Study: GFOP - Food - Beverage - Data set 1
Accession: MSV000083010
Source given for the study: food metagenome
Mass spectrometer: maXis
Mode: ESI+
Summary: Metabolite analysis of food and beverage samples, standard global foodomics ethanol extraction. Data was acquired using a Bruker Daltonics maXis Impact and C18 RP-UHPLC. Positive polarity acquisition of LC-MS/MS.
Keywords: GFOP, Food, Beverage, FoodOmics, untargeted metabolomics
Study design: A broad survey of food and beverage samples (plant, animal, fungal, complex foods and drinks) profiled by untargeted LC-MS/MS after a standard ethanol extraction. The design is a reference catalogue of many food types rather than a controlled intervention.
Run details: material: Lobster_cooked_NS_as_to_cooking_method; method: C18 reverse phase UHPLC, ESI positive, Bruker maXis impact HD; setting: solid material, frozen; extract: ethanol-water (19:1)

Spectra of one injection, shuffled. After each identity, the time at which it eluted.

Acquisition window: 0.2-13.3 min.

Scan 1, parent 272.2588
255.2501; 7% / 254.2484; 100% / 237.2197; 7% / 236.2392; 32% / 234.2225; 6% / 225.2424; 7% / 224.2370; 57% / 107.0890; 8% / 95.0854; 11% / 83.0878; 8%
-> Likely formula C16H33NO2 ([M+H]+, ion C16H34NO2+). Confidence 0.97. Retention 6.0 min.
Peak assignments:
- m/z 254.2484 C16H32NO+ loss of H2O
- m/z 224.2370 C15H30N+ loss of CH4O2
- m/z 95.0854 C7H11+ loss of C9H23NO2

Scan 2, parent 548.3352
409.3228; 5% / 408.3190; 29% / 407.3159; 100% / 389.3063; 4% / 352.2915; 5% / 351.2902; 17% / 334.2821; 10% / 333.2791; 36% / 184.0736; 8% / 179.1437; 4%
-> Composition C27H51NO8P+; not identified further. Confidence 0.99. Retention 7.3 min.
Peak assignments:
- m/z 407.3159 C25H43O4+ loss of C2H8NO4P
- m/z 351.2902 C22H39O3+ loss of C5H12NO5P
- m/z 333.2791 C22H37O2+

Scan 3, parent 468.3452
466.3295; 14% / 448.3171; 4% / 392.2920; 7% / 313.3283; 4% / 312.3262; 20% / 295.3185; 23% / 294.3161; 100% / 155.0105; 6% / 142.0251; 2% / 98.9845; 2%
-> Composition C23H51NO6P+; not identified further. May be an in-source fragment. Confidence 0.99. Retention 7.8 min.
Peak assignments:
- m/z 392.2920 C20H43NO4P+ loss of C3H8O2
- m/z 312.3262 C20H42NO+ loss of C3H9O5P
- m/z 294.3161 C20H40N+ loss of C3H11O6P
- m/z 155.0105 C3H8O5P+

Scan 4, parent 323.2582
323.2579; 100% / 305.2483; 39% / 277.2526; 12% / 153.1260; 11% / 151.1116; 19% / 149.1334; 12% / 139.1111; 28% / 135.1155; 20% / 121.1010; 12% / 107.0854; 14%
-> Likely formula C20H34O3 ([M+H]+, ion C20H35O3+). Confidence 0.98. Retention 8.7 min.
Peak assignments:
- m/z 323.2579 precursor
- m/z 305.2483 C20H33O2+ loss of H2O
- m/z 277.2526 C19H33O+ loss of CH2O2
- m/z 151.1116 C10H15O+ loss of C10H20O2
- m/z 149.1334 C11H17+ loss of C9H18O3
- m/z 139.1111 C9H15O+ loss of C11H20O2
- m/z 121.1010 C9H13+
- m/z 107.0854 C8H11+
Possible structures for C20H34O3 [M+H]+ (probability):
- CCCc1oc(CCCCCCCCCCC(=O)O)c(C)c1C: 47%
- CC1=C(CCC(C)CCCC(C)CC(=O)O)C(C)(C)CCC1=O: 4%
- none of these: 49%

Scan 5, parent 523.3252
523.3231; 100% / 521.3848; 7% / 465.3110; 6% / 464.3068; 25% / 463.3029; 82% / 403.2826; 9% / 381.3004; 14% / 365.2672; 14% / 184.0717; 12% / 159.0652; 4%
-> Likely formula C27H48O8 ([M+Na]+, ion C27H48NaO8+). Confidence 0.94. Retention 9.2 min.
Peak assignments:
- m/z 523.3231 precursor
- m/z 463.3029 C25H44NaO6+ loss of C2H4O2
- m/z 403.2826 C23H40NaO4+ loss of C4H8O4
- m/z 381.3004 C23H41O4+ loss of C4H7NaO4
- m/z 365.2672 C20H38NaO4+ loss of C7H10O4
- m/z 159.0652 C7H11O4+
Possible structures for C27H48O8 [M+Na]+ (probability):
- 2,3-diacetyloxypropyl 12-acetyloxyoctadecanoate, CCCCCCC(CCCCCCCCCCC(=O)OCC(COC(C)=O)OC(C)=O)OC(C)=O: 18%
- CCCCCCCC(CCCCCCCCCC(=O)OCC(COC(C)=O)OC(C)=O)OC(C)=O: 9%
- 2,3-diacetyloxypropyl 3-acetyloxyoctadecanoate, CCCCCCCCCCCCCCCC(CC(=O)OCC(COC(C)=O)OC(C)=O)OC(C)=O: 5%
- 1,3-diacetyloxypropan-2-yl 12-acetyloxyoctadecanoate, CCCCCCC(CCCCCCCCCCC(=O)OC(COC(C)=O)COC(C)=O)OC(C)=O: 5%
- 1,3-diacetyloxypropan-2-yl 9-acetyloxyoctadecanoate, CCCCCCCCCC(CCCCCCCC(=O)OC(COC(C)=O)COC(C)=O)OC(C)=O: 4%
- none of these: 59%

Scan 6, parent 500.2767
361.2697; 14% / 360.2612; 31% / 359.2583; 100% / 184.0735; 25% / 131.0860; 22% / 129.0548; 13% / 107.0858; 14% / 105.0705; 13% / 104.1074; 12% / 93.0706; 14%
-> Composition C25H43NO7P+; not identified further. Confidence 1.00. Retention 7.5 min.
Peak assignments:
- m/z 359.2583 C23H35O3+ loss of C2H8NO4P
- m/z 131.0860 C10H11+
- m/z 129.0548 C6H9O3+
- m/z 107.0858 C8H11+
- m/z 105.0705 C8H9+
- m/z 104.1074 C5H14NO+
- m/z 93.0706 C7H9+

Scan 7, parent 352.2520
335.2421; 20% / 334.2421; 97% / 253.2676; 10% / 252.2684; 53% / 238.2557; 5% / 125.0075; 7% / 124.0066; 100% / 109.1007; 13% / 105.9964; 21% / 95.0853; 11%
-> Likely formula C17H37NO4S ([M+H]+, ion C17H38NO4S+). Confidence 0.97. Retention 6.5 min.
Peak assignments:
- m/z 334.2421 C17H36NO3S+ loss of H2O
- m/z 252.2684 C17H34N+ loss of H4O4S
- m/z 124.0066 C2H6NO3S+
- m/z 109.1007 C8H13+
- m/z 105.9964 C2H4NO2S+
- m/z 95.0853 C7H11+
Possible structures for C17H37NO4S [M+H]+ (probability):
- Capnine, CC(C)CCCCCCCCCCCC(O)C(N)CS(=O)(=O)O: 30%
- CCCCCCCCCCCCCCC(O)C(N)CS(=O)(=O)O (in silico): 8%
- none of these: 62%

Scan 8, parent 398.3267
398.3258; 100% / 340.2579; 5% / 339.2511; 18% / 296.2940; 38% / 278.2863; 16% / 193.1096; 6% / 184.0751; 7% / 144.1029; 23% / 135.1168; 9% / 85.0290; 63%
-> Composition C23H44NO4+; not identified further. Confidence 1.00. Retention 7.0 min.
Peak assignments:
- m/z 398.3258 precursor
- m/z 144.1029 C7H14NO2+
- m/z 135.1168 C10H15+
- m/z 85.0290 C4H5O2+

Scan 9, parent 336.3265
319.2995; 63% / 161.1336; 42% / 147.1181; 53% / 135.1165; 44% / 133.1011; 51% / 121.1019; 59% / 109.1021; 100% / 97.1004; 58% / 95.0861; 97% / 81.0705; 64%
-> Likely formula C22H41NO ([M+H]+, ion C22H42NO+). Confidence 0.94. Retention 9.3 min.
Peak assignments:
- m/z 319.2995 C22H39O+ loss of NH3
- m/z 161.1336 C12H17+ loss of C10H25NO
- m/z 147.1181 C11H15+ loss of C11H27NO
- m/z 135.1165 C10H15+
- m/z 133.1011 C10H13+
- m/z 121.1019 C9H13+
- m/z 109.1021 C8H13+
- m/z 97.1004 C7H13+
- m/z 95.0861 C7H11+
- m/z 81.0705 C6H9+

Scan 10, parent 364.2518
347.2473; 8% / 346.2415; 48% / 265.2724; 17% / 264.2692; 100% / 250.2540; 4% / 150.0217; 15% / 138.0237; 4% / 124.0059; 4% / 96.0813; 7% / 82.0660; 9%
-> Likely formula C18H37NO4S ([M+H]+, ion C18H38NO4S+). Confidence 0.87. Retention 6.7 min.
Peak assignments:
- m/z 346.2415 C18H36NO3S+ loss of H2O
- m/z 264.2692 C18H34N+ loss of H4O4S
- m/z 150.0217 C4H8NO3S+
- m/z 96.0813 C6H10N+
- m/z 82.0660 C5H8N+
Possible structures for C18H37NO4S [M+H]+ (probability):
- CCCCCCCCCCCCCC=CC(O)C(N)CS(=O)(=O)O (in silico): 20%
- none of these: 80%

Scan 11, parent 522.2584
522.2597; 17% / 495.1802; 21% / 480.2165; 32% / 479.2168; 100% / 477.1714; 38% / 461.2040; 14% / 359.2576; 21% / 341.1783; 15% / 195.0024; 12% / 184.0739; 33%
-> Composition C25H42NNaO7P+; not identified further. Confidence 0.95. Retention 6.5 min.
Peak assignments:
- m/z 522.2597 precursor
- m/z 479.2168 C23H37NaO7P+ loss of C2H5N
- m/z 195.0024 C3H9NaO6P+

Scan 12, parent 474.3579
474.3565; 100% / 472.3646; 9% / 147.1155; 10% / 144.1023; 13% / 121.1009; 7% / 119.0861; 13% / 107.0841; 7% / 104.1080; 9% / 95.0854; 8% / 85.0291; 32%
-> Composition C29H48NO4+; not identified further. Confidence 0.96. Retention 7.3 min.
Peak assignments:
- m/z 474.3565 precursor
- m/z 144.1023 C7H14NO2+
- m/z 121.1009 C9H13+
- m/z 119.0861 C9H11+
- m/z 104.1080 C5H14NO+
- m/z 95.0854 C7H11+
- m/z 85.0291 C4H5O2+

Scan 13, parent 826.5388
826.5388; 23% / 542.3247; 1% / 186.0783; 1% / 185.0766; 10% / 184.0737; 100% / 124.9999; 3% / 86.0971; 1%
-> Lipid: PC 40:10 (C48H76NO8P, [M+H]+). Sum composition; the individual chains are not resolved. Retention 9.6 min.

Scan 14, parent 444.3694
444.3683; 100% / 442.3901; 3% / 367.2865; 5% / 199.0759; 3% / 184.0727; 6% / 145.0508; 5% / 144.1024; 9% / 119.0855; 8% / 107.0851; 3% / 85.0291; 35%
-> acylcarnitine; CAR 18:0;O; C25H49NO5; [M+H]+. Retention 7.3 min.
Peak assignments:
- m/z 444.3683 precursor
- m/z 145.0508 C6H9O4+
- m/z 144.1024 C7H14NO2+
- m/z 119.0855 C9H11+
- m/z 107.0851 C8H11+
- m/z 85.0291 C4H5O2+

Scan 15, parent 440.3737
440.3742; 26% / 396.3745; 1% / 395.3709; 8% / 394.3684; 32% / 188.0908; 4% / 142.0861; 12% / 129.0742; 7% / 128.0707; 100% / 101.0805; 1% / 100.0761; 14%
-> The ion is best explained as C26H50NO4+. Retention 8.6 min.
Peak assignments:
- m/z 440.3742 precursor
- m/z 394.3684 C25H48NO2+ loss of CH2O2
- m/z 142.0861 C7H12NO2+
- m/z 128.0707 C6H10NO2+
- m/z 100.0761 C5H10NO+

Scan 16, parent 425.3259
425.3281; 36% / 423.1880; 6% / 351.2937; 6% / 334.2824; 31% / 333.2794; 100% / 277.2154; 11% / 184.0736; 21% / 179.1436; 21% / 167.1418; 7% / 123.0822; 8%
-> Likely formula C25H44O5 ([M+H]+, ion C25H45O5+). Confidence 0.95. Retention 8.8 min.
Peak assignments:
- m/z 425.3281 precursor
- m/z 333.2794 C22H37O2+ loss of C3H8O3
- m/z 179.1436 C12H19O+
Possible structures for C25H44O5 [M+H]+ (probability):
- CCCCCc1oc(CCCCCCCCCCC(=O)OCC(O)CO)c(C)c1C (in silico): 16%
- CCCCCc1oc(CCCCCCCCCCC(=O)OC(CO)CO)c(C)c1C (in silico): 5%
- none of these: 79%

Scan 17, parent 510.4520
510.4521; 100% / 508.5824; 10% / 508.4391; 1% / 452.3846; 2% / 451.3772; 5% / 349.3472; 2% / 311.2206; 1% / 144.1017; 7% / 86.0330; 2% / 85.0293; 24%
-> Fragments are those of a acylcarnitine. Mass fits CAR 24:1, C31H59NO4, as [M+H]+. Retention 9.6 min.
Peak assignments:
- m/z 510.4521 precursor
- m/z 349.3472 C24H45O+ loss of C7H15NO3
- m/z 144.1017 C7H14NO2+
- m/z 85.0293 C4H5O2+

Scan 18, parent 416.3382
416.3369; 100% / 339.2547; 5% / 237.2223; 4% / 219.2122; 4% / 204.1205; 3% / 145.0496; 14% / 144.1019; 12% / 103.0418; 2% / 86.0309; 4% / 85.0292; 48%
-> [M+H]+ of CAR 16:0;O, C23H45NO5 (rule-based lipid annotation). The places of the oxygens and of any double bond are not determined. Retention 6.7 min.
Peak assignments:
- m/z 416.3369 precursor
- m/z 339.2547 C20H35O4+ loss of C3H11NO
- m/z 237.2223 C16H29O+ loss of C7H17NO4
- m/z 145.0496 C6H9O4+
- m/z 144.1019 C7H14NO2+
- m/z 85.0292 C4H5O2+

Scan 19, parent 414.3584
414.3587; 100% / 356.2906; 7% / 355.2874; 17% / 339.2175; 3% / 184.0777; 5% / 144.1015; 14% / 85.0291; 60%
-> Composition C24H48NO4+; not identified further. Confidence 1.00. Retention 7.6 min.
Peak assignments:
- m/z 414.3587 precursor
- m/z 144.1015 C7H14NO2+
- m/z 85.0291 C4H5O2+

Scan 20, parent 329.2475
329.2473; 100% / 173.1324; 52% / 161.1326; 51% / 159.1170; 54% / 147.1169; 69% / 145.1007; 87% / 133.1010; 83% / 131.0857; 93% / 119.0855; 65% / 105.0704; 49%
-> Lipid FA 22:6 (C22H32O2, [M+H]+), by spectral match. Retention 8.4 min.
Peak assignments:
- m/z 329.2473 precursor
- m/z 173.1324 C13H17+ loss of C9H16O2
- m/z 161.1326 C12H17+ loss of C10H16O2
- m/z 159.1170 C12H15+ loss of C10H18O2
- m/z 147.1169 C11H15+ loss of C11H18O2
- m/z 145.1007 C11H13+ loss of C11H20O2
- m/z 133.1010 C10H13+ loss of C12H20O2
- m/z 131.0857 C10H11+ loss of C12H22O2
- m/z 119.0855 C9H11+
- m/z 105.0704 C8H9+

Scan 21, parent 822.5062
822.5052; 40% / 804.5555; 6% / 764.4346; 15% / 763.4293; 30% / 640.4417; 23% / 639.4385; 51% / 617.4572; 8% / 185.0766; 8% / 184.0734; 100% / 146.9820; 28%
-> Composition C46H74NNaO8P+; not identified further. Confidence 0.98. Retention 9.4 min.
Peak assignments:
- m/z 822.5052 precursor
- m/z 146.9820 C2H5NaO4P+

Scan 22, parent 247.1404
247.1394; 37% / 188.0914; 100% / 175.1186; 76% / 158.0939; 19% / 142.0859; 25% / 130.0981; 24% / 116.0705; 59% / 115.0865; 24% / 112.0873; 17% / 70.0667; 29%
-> Likely formula C9H18N4O4 ([M+H]+, ion C9H19N4O4+). Likely class: Carboxylic acids and derivatives. Confidence 0.95. Retention 0.3 min.
Peak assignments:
- m/z 247.1394 precursor
- m/z 188.0914 C8H14NO4+ loss of CH5N3
- m/z 175.1186 C6H15N4O2+ loss of C3H4O2
- m/z 142.0859 C7H12NO2+ loss of C2H7N3O2
- m/z 130.0981 C5H12N3O+ loss of C4H7NO3
- m/z 116.0705 C5H10NO2+ loss of C4H9N3O2
- m/z 115.0865 C5H11N2O+ loss of C4H8N2O3
- m/z 112.0873 C5H10N3+ loss of C4H9NO4
Possible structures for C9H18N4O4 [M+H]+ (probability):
- Octopine, CC(NC(CCCNC(=N)N)C(=O)O)C(=O)O: 12%
- CC(O)C(=O)NC(CCCNC(=N)N)C(=O)O (in silico): 8%
- none of these: 80%

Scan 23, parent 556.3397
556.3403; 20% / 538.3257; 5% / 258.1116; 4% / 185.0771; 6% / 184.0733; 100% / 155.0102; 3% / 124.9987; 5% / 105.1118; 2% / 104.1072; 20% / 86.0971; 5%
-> lysophosphatidylcholine; LPC 21:5; C29H50NO7P; [M+H]+. Retention 6.8 min.
Peak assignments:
- m/z 556.3403 precursor
- m/z 104.1072 C5H14NO+
- m/z 86.0971 C5H12N+

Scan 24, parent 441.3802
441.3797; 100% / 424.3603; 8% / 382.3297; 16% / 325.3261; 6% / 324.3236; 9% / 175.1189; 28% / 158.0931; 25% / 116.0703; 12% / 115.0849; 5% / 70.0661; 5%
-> CCCCCCCCCCCCCCCCCC(=O)NC(CCCN=C(N)N)C(=O)O or a close isomer (C24H48N4O3, [M+H]+). Confidence 0.91. Retention 7.5 min.
Peak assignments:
- m/z 441.3797 precursor
- m/z 175.1189 C6H15N4O2+
- m/z 158.0931 C6H12N3O2+
- m/z 116.0703 C5H10NO2+
- m/z 70.0661 C4H8N+
Possible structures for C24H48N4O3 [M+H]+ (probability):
- CCCCCCCCCCCCCCCCCC(=O)NC(CCCN=C(N)N)C(=O)O: 26%
- none of these: 74%

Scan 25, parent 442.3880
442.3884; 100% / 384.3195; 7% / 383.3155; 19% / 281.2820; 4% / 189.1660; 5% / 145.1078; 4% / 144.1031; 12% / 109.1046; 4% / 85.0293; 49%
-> Level 3: CAR 19:0 | C26H51NO4 | [M+H]+. Retention 8.4 min.
Peak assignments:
- m/z 442.3884 precursor
- m/z 383.3155 C23H43O4+ loss of C3H9N
- m/z 144.1031 C7H14NO2+
- m/z 85.0293 C4H5O2+

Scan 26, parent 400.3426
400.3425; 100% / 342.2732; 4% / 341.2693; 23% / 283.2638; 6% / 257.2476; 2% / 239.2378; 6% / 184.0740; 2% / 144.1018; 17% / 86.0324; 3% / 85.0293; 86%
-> Composition C23H46NO4+; not identified further. Likely class: Fatty Acyls. Confidence 1.00. Retention 7.4 min.
Peak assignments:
- m/z 400.3425 precursor
- m/z 341.2693 C20H37O4+ loss of C3H9N
- m/z 283.2638 C18H35O2+ loss of C5H11NO2
- m/z 239.2378 C16H31O+ loss of C7H15NO3
- m/z 144.1018 C7H14NO2+
- m/z 85.0293 C4H5O2+
